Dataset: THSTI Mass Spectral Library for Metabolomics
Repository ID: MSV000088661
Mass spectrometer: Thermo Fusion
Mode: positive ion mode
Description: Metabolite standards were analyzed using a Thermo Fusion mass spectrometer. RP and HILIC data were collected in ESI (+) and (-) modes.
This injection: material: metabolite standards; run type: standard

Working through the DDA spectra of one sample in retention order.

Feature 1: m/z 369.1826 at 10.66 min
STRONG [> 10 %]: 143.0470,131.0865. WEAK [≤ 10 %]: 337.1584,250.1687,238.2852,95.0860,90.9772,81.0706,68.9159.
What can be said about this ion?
Ion formula C21H30KO3+; adduct and structure open. Another ion of the same compound would help confirm this.
Annotated peaks: 81.0706 C6H9+; 95.0860 C7H11+; 131.0865 C10H11+; 143.0470 C5H12KO2+

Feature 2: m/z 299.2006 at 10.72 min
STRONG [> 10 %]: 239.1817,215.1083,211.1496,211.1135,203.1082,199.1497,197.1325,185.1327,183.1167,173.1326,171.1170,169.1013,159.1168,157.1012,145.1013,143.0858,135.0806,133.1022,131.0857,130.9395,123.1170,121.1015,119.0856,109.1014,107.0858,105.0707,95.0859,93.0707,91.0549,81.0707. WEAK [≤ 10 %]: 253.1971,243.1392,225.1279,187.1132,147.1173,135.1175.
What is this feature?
Ion formula C20H27O2+; adduct and structure open.
Annotated peaks: 81.0707 C6H9+; 91.0549 C7H7+; 93.0707 C7H9+; 95.0859 C7H11+; 105.0707 C8H9+; 107.0858 C8H11+; 109.1014 C8H13+; 119.0856 C9H11+; 121.1015 C9H13+; 123.1170 C9H15+; 131.0857 C10H11+; 133.1022 C10H13+; 135.0806 C9H11O+; 135.1175 C10H15+; 143.0858 C11H11+; 145.1013 C11H13+; 147.1173 C11H15+; 157.1012 C12H13+; 159.1168 C12H15+; 169.1013 C13H13+; 171.1170 C13H15+; 173.1326 C13H17+; 183.1167 C14H15+; 185.1327 C14H17+; 187.1132 C13H15O+; 197.1325 C15H17+; 225.1279 C16H17O+; 243.1392 C16H19O2+

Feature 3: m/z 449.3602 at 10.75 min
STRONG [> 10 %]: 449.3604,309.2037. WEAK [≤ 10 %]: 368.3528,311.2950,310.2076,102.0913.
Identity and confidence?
Likely formula C26H50O4 ([M+Na]+, ion C26H50NaO4+). Class: Fatty Acyls.
Possible structures for C26H50O4 [M+Na]+ (probability): bis(8-methylnonyl) hexanedioate, CC(C)CCCCCCCOC(=O)CCCCC(=O)OCCCCCCCC(C)C: 0.24; bis(2-propylheptyl) hexanedioate, CCCCCC(CCC)COC(=O)CCCCC(=O)OCC(CCC)CCCCC: 0.13; bis(2-ethyloctyl) hexanedioate, CCCCCCC(CC)COC(=O)CCCCC(=O)OCC(CC)CCCCCC: 0.05; bis(5-methyl-2-propan-2-ylhexyl) hexanedioate, CC(C)CCC(COC(=O)CCCCC(=O)OCC(CCC(C)C)C(C)C)C(C)C: 0.04; something else: 0.54
Annotated peaks: 309.2037 C16H30NaO4+; 311.2950 C20H39O2+; 449.3604 C26H50NaO4+ (precursor)

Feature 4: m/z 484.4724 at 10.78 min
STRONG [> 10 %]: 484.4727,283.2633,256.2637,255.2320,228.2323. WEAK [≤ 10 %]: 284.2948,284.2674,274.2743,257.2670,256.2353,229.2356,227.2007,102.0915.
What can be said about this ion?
Tentative composition C30H62NO3+.
Annotated peaks: 102.0915 C5H12NO+; 227.2007 C14H27O2+; 228.2323 C14H30NO+; 255.2320 C16H31O2+; 256.2637 C16H34NO+; 274.2743 C16H36NO2+; 283.2633 C18H35O2+; 284.2948 C18H38NO+; 484.4727 C30H62NO3+ (precursor)

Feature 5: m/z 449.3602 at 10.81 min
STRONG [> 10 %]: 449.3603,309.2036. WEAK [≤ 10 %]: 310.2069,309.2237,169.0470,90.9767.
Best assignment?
Likely formula C26H50O4 ([M+Na]+, ion C26H50NaO4+). Class: Fatty Acyls.
Possible structures for C26H50O4 [M+Na]+ (probability): bis(8-methylnonyl) hexanedioate, CC(C)CCCCCCCOC(=O)CCCCC(=O)OCCCCCCCC(C)C: 0.24; bis(2-propylheptyl) hexanedioate, CCCCCC(CCC)COC(=O)CCCCC(=O)OCC(CCC)CCCCC: 0.13; bis(2-ethyloctyl) hexanedioate, CCCCCCC(CC)COC(=O)CCCCC(=O)OCC(CC)CCCCCC: 0.05; bis(5-methyl-2-propan-2-ylhexyl) hexanedioate, CC(C)CCC(COC(=O)CCCCC(=O)OCC(CCC(C)C)C(C)C)C(C)C: 0.04; something else: 0.54
Annotated peaks: 309.2036 C16H30NaO4+; 449.3603 C26H50NaO4+ (precursor)

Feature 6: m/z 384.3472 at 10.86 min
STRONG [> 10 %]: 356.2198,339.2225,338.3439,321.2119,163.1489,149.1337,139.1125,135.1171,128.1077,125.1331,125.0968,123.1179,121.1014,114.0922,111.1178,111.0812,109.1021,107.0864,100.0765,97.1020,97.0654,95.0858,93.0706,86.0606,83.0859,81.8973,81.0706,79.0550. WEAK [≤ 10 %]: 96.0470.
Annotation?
Likely formula C23H45NO3 ([M+H]+, ion C23H46NO3+). Class: Fatty Acyls.
Possible structures for C23H45NO3 [M+H]+ (probability): 23-amino-23-oxotricosanoic acid, NC(=O)CCCCCCCCCCCCCCCCCCCCCC(=O)O: 0.13; something else: 0.87
Annotated peaks: 79.0550 C6H7+; 81.0706 C6H9+; 83.0859 C6H11+; 86.0606 C4H8NO+; 93.0706 C7H9+; 95.0858 C7H11+; 97.0654 C6H9O+; 97.1020 C7H13+; 100.0765 C5H10NO+; 107.0864 C8H11+; 109.1021 C8H13+; 111.0812 C7H11O+; 111.1178 C8H15+; 114.0922 C6H12NO+; 121.1014 C9H13+; 123.1179 C9H15+; 125.0968 C8H13O+; 125.1331 C9H17+; 128.1077 C7H14NO+; 135.1171 C10H15+; 139.1125 C9H15O+; 149.1337 C11H17+; 163.1489 C12H19+

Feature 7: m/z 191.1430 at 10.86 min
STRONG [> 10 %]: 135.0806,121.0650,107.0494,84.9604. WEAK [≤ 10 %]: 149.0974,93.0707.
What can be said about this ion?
Ion formula C13H19O+; adduct and structure open.
Annotated peaks: 93.0707 C7H9+; 107.0494 C7H7O+; 121.0650 C8H9O+; 135.0806 C9H11O+; 149.0974 C10H13O+

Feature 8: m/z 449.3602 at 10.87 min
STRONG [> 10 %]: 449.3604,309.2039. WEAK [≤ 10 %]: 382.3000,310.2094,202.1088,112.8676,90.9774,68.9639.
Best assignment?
Likely formula C26H50O4 ([M+Na]+, ion C26H50NaO4+).
Possible structures for C26H50O4 [M+Na]+ (probability): bis(8-methylnonyl) hexanedioate, CC(C)CCCCCCCOC(=O)CCCCC(=O)OCCCCCCCC(C)C: 0.14; didecyl hexanedioate, CCCCCCCCCCOC(=O)CCCCC(=O)OCCCCCCCCCC: 0.05; bis(2-propylheptyl) hexanedioate, CCCCCC(CCC)COC(=O)CCCCC(=O)OCC(CCC)CCCCC: 0.04; something else: 0.77
Annotated peaks: 309.2039 C16H30NaO4+; 449.3604 C26H50NaO4+ (precursor)
